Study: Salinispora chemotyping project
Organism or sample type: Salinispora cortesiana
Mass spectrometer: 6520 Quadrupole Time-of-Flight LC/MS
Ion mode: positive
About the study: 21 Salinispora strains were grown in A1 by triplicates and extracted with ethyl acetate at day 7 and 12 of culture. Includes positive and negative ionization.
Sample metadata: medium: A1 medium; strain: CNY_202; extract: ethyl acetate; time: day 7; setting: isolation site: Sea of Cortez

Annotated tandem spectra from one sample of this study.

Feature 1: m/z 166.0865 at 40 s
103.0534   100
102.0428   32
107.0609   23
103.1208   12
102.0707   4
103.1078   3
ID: The ion is C9H12NO2+.
Peak formulas, by exact mass: 103.0534 C8H7+ (loss of CH5NO2)

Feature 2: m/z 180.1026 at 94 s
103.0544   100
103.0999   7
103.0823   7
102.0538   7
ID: The ion is C10H14NO2+.
Peak formulas, by exact mass: 103.0544 C8H7+ (loss of C2H7NO2); 102.0538 C4H8NO2+ (loss of C6H6)

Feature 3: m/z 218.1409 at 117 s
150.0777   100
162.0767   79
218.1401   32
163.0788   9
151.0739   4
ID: Ion C11H16N5+, likely [M+H]+ of C11H15N5; structure open.
Peak formulas, by exact mass: 218.1401 C11H16N5+ precursor; 162.0767 C7H8N5+ (loss of C4H8); 150.0777 C6H8N5+ (loss of C5H8)
Possible structures for C11H15N5 [M+H]+ (probability): 9-methyl-N-(3-methylbut-2-enyl)purin-6-amine, CC(C)=CCNc1ncnc2c1ncn2C, p=0.38; CC(C)=CCNc1ncnc2c1cnn2C, p=0.17; N-methyl-N-(3-methylbut-2-enyl)-7H-purin-6-amine, CC(C)=CCN(C)c1ncnc2nc[nH]c12, p=0.04; 7-methyl-N-(3-methylbut-2-enyl)purin-6-amine, CC(C)=CCNc1ncnc2ncn(C)c12, p=0.03; other, p=0.38

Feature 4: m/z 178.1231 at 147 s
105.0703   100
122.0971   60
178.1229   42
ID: Ion C11H16NO+, likely [M+H]+ of C11H15NO; structure open.
Peak formulas, by exact mass: 178.1229 C11H16NO+ precursor; 122.0971 C8H12N+ (loss of C3H4O); 105.0703 C8H9+ (loss of C3H7NO)
Possible structures for C11H15NO [M+H]+ (probability): N-Phenethylpropionamide, CCC(=O)NCCc1ccccc1, p=0.12; other, p=0.88

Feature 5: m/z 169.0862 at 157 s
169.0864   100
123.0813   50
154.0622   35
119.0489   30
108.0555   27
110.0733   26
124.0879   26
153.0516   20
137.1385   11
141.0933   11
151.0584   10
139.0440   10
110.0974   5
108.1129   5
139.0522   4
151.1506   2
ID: Ion C9H13O3+, likely [M+H]+ of C9H12O3; structure open.
Peak formulas, by exact mass: 169.0864 C9H13O3+ precursor; 154.0622 C8H10O3+•; 123.0813 C8H11O+ (loss of CH2O2); 119.0489 C8H7O+ (loss of CH6O2); 108.0555 C7H8O+•
